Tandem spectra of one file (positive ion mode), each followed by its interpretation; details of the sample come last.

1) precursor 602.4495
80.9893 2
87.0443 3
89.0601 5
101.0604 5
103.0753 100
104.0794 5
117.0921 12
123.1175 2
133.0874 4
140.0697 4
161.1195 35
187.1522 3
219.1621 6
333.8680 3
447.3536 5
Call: Composition C29H64NO11+; not identified further. Class: Organooxygen compounds. (p = 0.98). Eluted at 252 s.
Annotated peaks: 89.0601 = C4H9O2+; 101.0604 = C5H9O2+; 103.0753 = C5H11O2+; 161.1195 = C11H15N+•

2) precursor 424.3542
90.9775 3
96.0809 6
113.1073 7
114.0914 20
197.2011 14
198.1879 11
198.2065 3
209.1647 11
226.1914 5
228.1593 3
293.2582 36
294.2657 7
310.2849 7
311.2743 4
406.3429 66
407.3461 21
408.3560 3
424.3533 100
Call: Composition C24H46N3O3+; not identified further. (p = 1.00). Eluted at 225 s.
Annotated peaks: 96.0809 = C6H10N+; 113.1073 = C6H13N2+; 114.0914 = C6H12NO+; 197.2011 = C12H25N2+; 209.1647 = C12H21N2O+; 226.1914 = C12H24N3O+; 228.1593 = C12H22NO3+; 293.2582 = C18H33N2O+; 310.2849 = C18H36N3O+; 311.2743 = C23H35+; 406.3429 = C24H44N3O2+ (loss of H2O); 424.3533 = C24H46N3O3+ (precursor)

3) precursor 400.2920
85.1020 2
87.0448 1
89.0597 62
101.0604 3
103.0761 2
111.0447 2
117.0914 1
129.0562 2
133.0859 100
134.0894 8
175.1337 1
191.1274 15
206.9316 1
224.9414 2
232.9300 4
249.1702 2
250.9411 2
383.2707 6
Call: Ion C18H42NO8+, likely [M+NH4]+ of C18H38O8; structure open. Class: Organooxygen compounds. (p = 0.97). Eluted at 165 s.
Chance of each structure for C18H38O8 [M+NH4]+: CC(O)COC(C)COC(C)COC(C)COCCOCCOCCO (in silico) 7%; CC(CO)OCC(C)OCC(C)OCC(C)OCCOCCOCCO (in silico) 6%; something else 87%
Annotated peaks: 89.0597 = C4H9O2+; 133.0859 = C6H13O3+; 191.1274 = C9H19O4+

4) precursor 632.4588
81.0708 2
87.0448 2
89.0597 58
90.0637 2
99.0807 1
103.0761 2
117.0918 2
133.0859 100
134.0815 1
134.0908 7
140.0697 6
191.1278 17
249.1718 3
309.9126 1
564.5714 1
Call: Ion C30H66NO12+, likely [M+NH4]+ of C30H62O12; structure open. Class: Organooxygen compounds. (p = 0.90). Eluted at 238 s.
Chance of each structure for C30H62O12 [M+NH4]+: CC(CO)OCC(C)OCC(C)OCC(C)OCC(C)OCC(C)OCC(C)OCC(C)OCCOCCOCCO (in silico) 10%; something else 90%
Annotated peaks: 89.0597 = C4H9O2+; 133.0859 = C6H13O3+; 191.1278 = C9H19O4+

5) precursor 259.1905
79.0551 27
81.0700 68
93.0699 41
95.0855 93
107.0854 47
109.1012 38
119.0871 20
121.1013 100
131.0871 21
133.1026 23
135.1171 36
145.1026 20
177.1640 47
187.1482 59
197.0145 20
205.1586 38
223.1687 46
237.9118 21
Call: Ion C14H27O4+, likely [M+H]+ of C14H26O4; structure open. (p = 0.87). Eluted at 164 s.
Annotated peaks: 79.0551 = C6H7+; 81.0700 = C6H9+; 93.0699 = C7H9+; 95.0855 = C7H11+; 107.0854 = C8H11+; 109.1012 = C8H13+; 121.1013 = C9H13+; 135.1171 = C10H15+; 177.1640 = C13H21+ (loss of CH6O4); 187.1482 = C14H19+ (loss of H8O4); 205.1586 = C14H21O+ (loss of 3 H2O); 223.1687 = C14H23O2+ (loss of 2 H2O)

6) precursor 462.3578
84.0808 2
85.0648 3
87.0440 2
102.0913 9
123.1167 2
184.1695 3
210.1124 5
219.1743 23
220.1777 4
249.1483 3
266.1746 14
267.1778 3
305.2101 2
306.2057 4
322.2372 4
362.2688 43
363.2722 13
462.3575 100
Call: Ion C28H48NO4+, likely [M+H]+ of C28H47NO4; structure open. (p = 0.99). Eluted at 268 s.
Chance of each structure for C28H47NO4 [M+H]+: CC(C)(C)c1cc(CCC(=O)OCCN2C(C)(C)CC(O)CC2(C)C)cc(C(C)(C)C)c1O (in silico) 18%; CC(C)(C)c1cc(CCC(=O)OC2CC(C)(C)N(CCO)C(C)(C)C2)cc(C(C)(C)C)c1O 6%; CCCCc1cc(CCC(=O)OCCN2C(C)(C)CC(O)CC2(C)C)cc(CCCC)c1O 5%; something else 71%
Annotated peaks: 84.0808 = C5H10N+; 85.0648 = C5H9O+; 87.0440 = C4H7O2+; 102.0913 = C5H12NO+; 123.1167 = C9H15+; 184.1695 = C11H22NO+; 210.1124 = C11H16NO3+; 219.1743 = C15H23O+; 249.1483 = C15H21O3+; 266.1746 = C15H24NO3+; 306.2057 = C18H28NO3+; 322.2372 = C19H32NO3+; 362.2688 = C22H36NO3+; 462.3575 = C28H48NO4+ (precursor)

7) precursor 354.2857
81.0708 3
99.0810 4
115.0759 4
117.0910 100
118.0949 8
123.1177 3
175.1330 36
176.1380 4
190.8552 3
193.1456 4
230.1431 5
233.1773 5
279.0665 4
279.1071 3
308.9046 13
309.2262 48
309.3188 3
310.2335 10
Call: Ion C17H40NO6+, likely [M+NH4]+ of C17H36O6; structure open. Class: Organooxygen compounds. (p = 0.95). Eluted at 169 s.
Chance of each structure for C17H36O6 [M+NH4]+: CCOCC(C)OCC(C)OCC(C)OCC(C)OCC(C)O 43%; CCOC(C)COC(C)COC(C)COC(C)COC(C)CO 11%; CCOCCCOCCCOCCCOCCCOCCCO (in silico) 3%; something else 43%
Annotated peaks: 115.0759 = C6H11O2+; 117.0910 = C6H13O2+; 175.1330 = C9H19O3+; 309.2262 = C15H33O6+ (loss of C2H7N)

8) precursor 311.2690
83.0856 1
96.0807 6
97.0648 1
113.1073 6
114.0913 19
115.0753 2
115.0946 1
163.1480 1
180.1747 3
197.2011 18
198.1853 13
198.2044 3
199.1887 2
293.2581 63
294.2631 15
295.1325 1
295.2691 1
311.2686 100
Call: Composition C18H35N2O2+; not identified further. (p = 0.97). Eluted at 230 s.
Annotated peaks: 96.0807 = C6H10N+; 113.1073 = C6H13N2+; 114.0913 = C6H12NO+; 180.1747 = C12H22N+; 197.2011 = C12H25N2+; 198.1853 = C12H24NO+; 293.2581 = C18H33N2O+ (loss of H2O); 311.2686 = C18H35N2O2+ (precursor)

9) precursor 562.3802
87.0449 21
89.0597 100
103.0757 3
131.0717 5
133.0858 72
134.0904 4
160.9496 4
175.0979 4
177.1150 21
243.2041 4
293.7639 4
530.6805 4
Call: Composition C25H56NO12+; not identified further. Class: Organooxygen compounds. (p = 0.99). Eluted at 171 s.
Annotated peaks: 87.0449 = C4H7O2+; 89.0597 = C4H9O2+; 133.0858 = C6H13O3+; 177.1150 = C11H15NO+•

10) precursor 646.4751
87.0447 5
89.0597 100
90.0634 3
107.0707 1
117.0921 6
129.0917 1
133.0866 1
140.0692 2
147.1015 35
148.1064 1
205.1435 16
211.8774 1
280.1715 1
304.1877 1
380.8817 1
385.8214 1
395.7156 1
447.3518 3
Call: Ion C31H68NO12+, likely [M+NH4]+ of C31H64O12; structure open. (p = 0.97). Eluted at 251 s.
Chance of each structure for C31H64O12 [M+NH4]+: CC(CO)OCC(C)OCC(C)OCC(C)OCC(C)OCC(C)OCC(C)OCC(C)OCC(C)OCCOCCO (in silico) 13%; COCC(O)COC(C)COC(C)COC(C)COC(C)COC(C)COC(C)COC(C)COC(C)COC(C)CO 6%; CC(O)COC(C)COC(C)COC(C)COC(C)COC(C)COC(C)COC(C)COC(C)COCCOCCO (in silico) 3%; something else 78%
Annotated peaks: 87.0447 = C4H7O2+; 89.0597 = C4H9O2+; 147.1015 = C7H15O3+; 205.1435 = C10H21O4+

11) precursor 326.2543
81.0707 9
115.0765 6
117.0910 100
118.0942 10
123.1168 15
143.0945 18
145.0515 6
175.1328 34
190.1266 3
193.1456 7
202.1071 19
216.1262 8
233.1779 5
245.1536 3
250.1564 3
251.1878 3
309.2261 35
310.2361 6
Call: Ion C15H36NO6+, likely [M+NH4]+ of C15H32O6; structure open. Class: Organooxygen compounds. (p = 0.98). Eluted at 167 s.
Chance of each structure for C15H32O6 [M+NH4]+: OCCCOCCCOCCCOCCCOCCCO 10%; PPG (5), CC(O)COC(C)COC(C)COC(C)COC(C)CO 6%; something else 84%
Annotated peaks: 81.0707 = C6H9+; 117.0910 = C6H13O2+; 123.1168 = C9H15+; 175.1328 = C9H19O3+; 309.2261 = C15H33O6+ (loss of NH3)

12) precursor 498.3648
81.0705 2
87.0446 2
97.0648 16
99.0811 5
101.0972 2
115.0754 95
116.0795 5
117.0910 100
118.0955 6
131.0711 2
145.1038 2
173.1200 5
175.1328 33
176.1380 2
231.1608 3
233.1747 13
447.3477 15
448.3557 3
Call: Ion C24H52NO9+, likely [M+NH4]+ of C24H48O9; structure open. (p = 0.92). Eluted at 238 s.
Annotated peaks: 97.0648 = C6H9O+; 99.0811 = C6H11O+; 115.0754 = C6H11O2+; 117.0910 = C6H13O2+; 175.1328 = C9H19O3+; 233.1747 = C12H25O4+

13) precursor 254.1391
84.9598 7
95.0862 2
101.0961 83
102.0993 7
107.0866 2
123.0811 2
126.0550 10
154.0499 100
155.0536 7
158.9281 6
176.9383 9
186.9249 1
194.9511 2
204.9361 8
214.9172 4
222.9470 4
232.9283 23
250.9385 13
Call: Ion C13H20NO4+, likely [M+H]+ of C13H19NO4; structure open. (p = 0.96). Eluted at 184 s.
Annotated peaks: 101.0961 = C6H13O+; 126.0550 = C6H8NO2+; 154.0499 = C7H8NO3+

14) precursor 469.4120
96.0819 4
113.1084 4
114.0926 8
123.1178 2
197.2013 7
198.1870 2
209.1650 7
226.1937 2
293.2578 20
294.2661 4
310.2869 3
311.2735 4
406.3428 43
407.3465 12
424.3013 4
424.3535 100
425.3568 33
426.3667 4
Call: Not annotated. Eluted at 225 s.

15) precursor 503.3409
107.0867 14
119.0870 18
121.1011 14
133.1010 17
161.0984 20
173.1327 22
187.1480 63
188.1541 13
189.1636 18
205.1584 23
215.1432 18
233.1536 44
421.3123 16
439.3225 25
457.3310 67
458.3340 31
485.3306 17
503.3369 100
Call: Ion C30H47O6+, likely [M+H]+ of C30H46O6; structure open. Class: Prenol lipids. (p = 0.96). Eluted at 253 s.
Annotated peaks: 121.1011 = C9H13+; 133.1010 = C10H13+; 173.1327 = C13H17+; 187.1480 = C14H19+; 189.1636 = C14H21+; 205.1584 = C14H21O+; 215.1432 = C15H19O+; 233.1536 = C15H21O2+; 421.3123 = C29H41O2+ (loss of CH6O4); 439.3225 = C29H43O3+ (loss of CH2O2 + H2O); 457.3310 = C29H45O4+ (loss of CH2O2); 503.3369 = C30H47O6+ (precursor)

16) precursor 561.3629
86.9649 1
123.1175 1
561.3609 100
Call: Ion C27H54NaO10+, likely [M+Na]+ of C27H54O10; structure open. This ion alone may not settle the call. (p = 0.90). Eluted at 258 s.
Annotated peaks: 123.1175 = C9H15+; 561.3609 = C27H54NaO10+ (precursor)

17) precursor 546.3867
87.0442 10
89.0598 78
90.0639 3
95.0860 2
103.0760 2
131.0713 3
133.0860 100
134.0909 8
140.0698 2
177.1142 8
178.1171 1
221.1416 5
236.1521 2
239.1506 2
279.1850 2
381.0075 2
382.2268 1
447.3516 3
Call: Ion C25H56NO11+, likely [M+NH4]+ of C25H52O11; structure open. Class: Organooxygen compounds. (p = 0.95). Eluted at 193 s.
Chance of each structure for C25H52O11 [M+NH4]+: CC(CO)OCC(C)OCC(C)OCC(C)OCC(C)OCCOCCOCCOCCOCCO (in silico) 11%; CC(O)COC(C)COC(C)COC(C)COC(C)COCCOCCOCCOCCOCCO (in silico) 5%; something else 84%
Annotated peaks: 87.0442 = C4H7O2+; 89.0598 = C4H9O2+; 133.0860 = C6H13O3+

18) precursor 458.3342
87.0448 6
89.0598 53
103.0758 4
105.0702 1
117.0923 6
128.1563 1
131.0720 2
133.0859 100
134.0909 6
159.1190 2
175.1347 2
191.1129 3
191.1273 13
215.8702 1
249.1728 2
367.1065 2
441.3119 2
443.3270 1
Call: Ion C21H48NO9+, likely [M+NH4]+ of C21H44O9; structure open. Class: Organooxygen compounds. (p = 0.96). Eluted at 185 s.
Chance of each structure for C21H44O9 [M+NH4]+: CC(CO)OCC(C)OCC(C)OCC(C)OCC(C)OCCOCCOCCO (in silico) 9%; CC(O)COC(C)COC(C)COC(C)COC(C)COCCOCCOCCO (in silico) 4%; something else 87%
Annotated peaks: 87.0448 = C4H7O2+; 89.0598 = C4H9O2+; 133.0859 = C6H13O3+; 191.1273 = C9H19O4+

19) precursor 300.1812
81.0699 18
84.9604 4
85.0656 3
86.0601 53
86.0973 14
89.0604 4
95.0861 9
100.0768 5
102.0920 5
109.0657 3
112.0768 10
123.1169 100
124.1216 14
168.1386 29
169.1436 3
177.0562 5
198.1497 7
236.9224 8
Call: Composition C15H26NO5+; not identified further. (p = 1.00). Eluted at 217 s.
Annotated peaks: 81.0699 = C6H9+; 86.0601 = C4H8NO+; 86.0973 = C5H12N+; 95.0861 = C7H11+; 102.0920 = C5H12NO+; 123.1169 = C9H15+; 168.1386 = C10H18NO+; 198.1497 = C11H20NO2+

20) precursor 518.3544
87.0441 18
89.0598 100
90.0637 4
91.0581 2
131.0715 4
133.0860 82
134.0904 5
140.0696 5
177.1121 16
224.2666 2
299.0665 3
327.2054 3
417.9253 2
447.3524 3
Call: Ion C23H52NO11+, likely [M+NH4]+ of C23H48O11; structure open. Class: Organooxygen compounds. (p = 0.95). Eluted at 166 s.
Annotated peaks: 87.0441 = C4H7O2+; 89.0598 = C4H9O2+; 133.0860 = C6H13O3+; 177.1121 = C8H17O4+

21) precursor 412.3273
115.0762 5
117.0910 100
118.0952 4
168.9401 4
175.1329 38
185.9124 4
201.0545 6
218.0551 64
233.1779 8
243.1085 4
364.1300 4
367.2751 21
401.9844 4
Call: Ion C20H46NO7+, likely [M+NH4]+ of C20H42O7; structure open. Class: Organooxygen compounds. (p = 0.94). Eluted at 191 s.
Chance of each structure for C20H42O7 [M+NH4]+: CCOCC(C)OCC(C)OCC(C)OCC(C)OCC(C)OCC(C)O 36%; CCOC(C)COC(C)COC(C)COC(C)COC(C)COC(C)CO 25%; something else 39%
Annotated peaks: 115.0762 = C6H11O2+; 117.0910 = C6H13O2+; 175.1329 = C9H19O3+

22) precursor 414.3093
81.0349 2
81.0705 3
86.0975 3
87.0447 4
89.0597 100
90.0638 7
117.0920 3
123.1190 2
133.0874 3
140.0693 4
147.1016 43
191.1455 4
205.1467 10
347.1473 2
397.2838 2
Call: Ion C19H44NO8+, likely [M+NH4]+ of C19H40O8; structure open. Class: Organooxygen compounds. (p = 0.96). Eluted at 182 s.
Annotated peaks: 89.0597 = C4H9O2+; 147.1016 = C7H15O3+; 205.1467 = C13H19NO+•

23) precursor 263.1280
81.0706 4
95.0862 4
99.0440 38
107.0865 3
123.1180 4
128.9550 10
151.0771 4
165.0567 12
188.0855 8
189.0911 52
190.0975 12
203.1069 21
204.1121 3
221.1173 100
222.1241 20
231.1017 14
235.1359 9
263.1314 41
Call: Composition C15H19O4+; not identified further. (p = 1.00). Eluted at 259 s.
Annotated peaks: 95.0862 = C7H11+; 99.0440 = C5H7O2+; 189.0911 = C12H13O2+ (loss of C3H6O2); 203.1069 = C13H15O2+ (loss of C2H4O2); 221.1173 = C13H17O3+ (loss of C2H2O); 222.1241 = C13H18O3+•; 231.1017 = C14H15O3+ (loss of CH4O)

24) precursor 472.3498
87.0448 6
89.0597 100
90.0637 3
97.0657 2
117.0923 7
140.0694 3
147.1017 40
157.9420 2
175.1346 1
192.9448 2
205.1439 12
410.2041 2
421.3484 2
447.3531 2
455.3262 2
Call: Ion C22H50NO9+, likely [M+NH4]+ of C22H46O9; structure open. Class: Organooxygen compounds. (p = 0.95). Eluted at 199 s.
Annotated peaks: 87.0448 = C4H7O2+; 89.0597 = C4H9O2+; 147.1017 = C7H15O3+; 205.1439 = C10H21O4+

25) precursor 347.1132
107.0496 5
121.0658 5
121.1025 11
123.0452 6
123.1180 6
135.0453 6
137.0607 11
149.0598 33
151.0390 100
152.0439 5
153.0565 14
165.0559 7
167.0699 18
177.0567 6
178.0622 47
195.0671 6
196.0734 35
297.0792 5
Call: Ion C18H19O7+, likely [M+H]+ of C18H18O7; structure open. (p = 0.91). Eluted at 179 s.
Chance of each structure for C18H18O7 [M+H]+: COc1cc(C(=O)C(CO)Oc2ccc(C=O)cc2OC)ccc1O (in silico) 16%; something else 84%
Annotated peaks: 107.0496 = C7H7O+; 121.0658 = C8H9O+; 137.0607 = C8H9O2+; 149.0598 = C9H9O2+; 151.0390 = C8H7O3+; 167.0699 = C9H11O3+; 178.0622 = C10H10O3+•; 196.0734 = C10H12O4+•

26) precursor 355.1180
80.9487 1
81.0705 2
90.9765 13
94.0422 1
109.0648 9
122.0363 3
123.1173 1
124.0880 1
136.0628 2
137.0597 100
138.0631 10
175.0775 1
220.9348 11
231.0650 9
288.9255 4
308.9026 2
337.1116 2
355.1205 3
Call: Unknown. Eluted at 214 s.

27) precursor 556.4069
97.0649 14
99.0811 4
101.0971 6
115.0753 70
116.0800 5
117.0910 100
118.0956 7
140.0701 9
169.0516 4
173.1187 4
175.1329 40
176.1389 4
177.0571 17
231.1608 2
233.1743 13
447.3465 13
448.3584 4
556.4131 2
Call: Ion C27H58NO10+, likely [M+NH4]+ of C27H54O10; structure open. (p = 0.94). Eluted at 257 s.
Annotated peaks: 97.0649 = C6H9O+; 101.0971 = C6H13O+; 115.0753 = C6H11O2+; 117.0910 = C6H13O2+; 175.1329 = C9H19O3+; 233.1743 = C12H25O4+

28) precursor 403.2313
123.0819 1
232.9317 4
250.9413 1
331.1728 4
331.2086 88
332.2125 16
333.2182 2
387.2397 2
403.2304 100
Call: Ion C18H36NaO8+, likely [M+Na]+ of C18H36O8; structure open. (p = 0.96). Eluted at 195 s.
Chance of each structure for C18H36O8 [M+Na]+: CCC(C)COCCOCCOCCOCCOCCOCCC(=O)O 24%; CC(O)COC(C)COC(C)COC(C)COC(C)COCCC(=O)O 23%; CCCCCOCCOCCOCCOCCOCCOCCC(=O)O 4%; something else 49%
Annotated peaks: 331.2086 = C15H32NaO6+ (loss of C3H4O2); 403.2304 = C18H36NaO8+ (precursor)

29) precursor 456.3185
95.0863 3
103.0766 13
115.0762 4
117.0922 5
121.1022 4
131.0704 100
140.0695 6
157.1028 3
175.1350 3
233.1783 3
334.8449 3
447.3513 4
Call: Ion C21H46NO9+, likely [M+NH4]+ of C21H42O9; structure open. Class: Organooxygen compounds. (p = 0.96). Eluted at 219 s.
Chance of each structure for C21H42O9 [M+NH4]+: CC(O)COC(C)COC(C)COC(C)COC(C)COC(C)COC(C)C(=O)O (in silico) 19%; CC(O)COC(C)COC(C)COC(C)COC(C)COC(C)COCCC(=O)O 8%; something else 73%
Annotated peaks: 115.0762 = C6H11O2+; 131.0704 = C6H11O3+

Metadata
Organism or sample type: Zea mays with Bacillus subtilis
MS platform: Q-Exactive
Preparation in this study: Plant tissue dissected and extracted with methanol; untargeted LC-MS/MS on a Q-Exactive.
Material: corn plant tissue
Extract: methanol
Treatment: Bacillus subtilis inoculation
Title: Corn-Bacillus Interaction V
Repository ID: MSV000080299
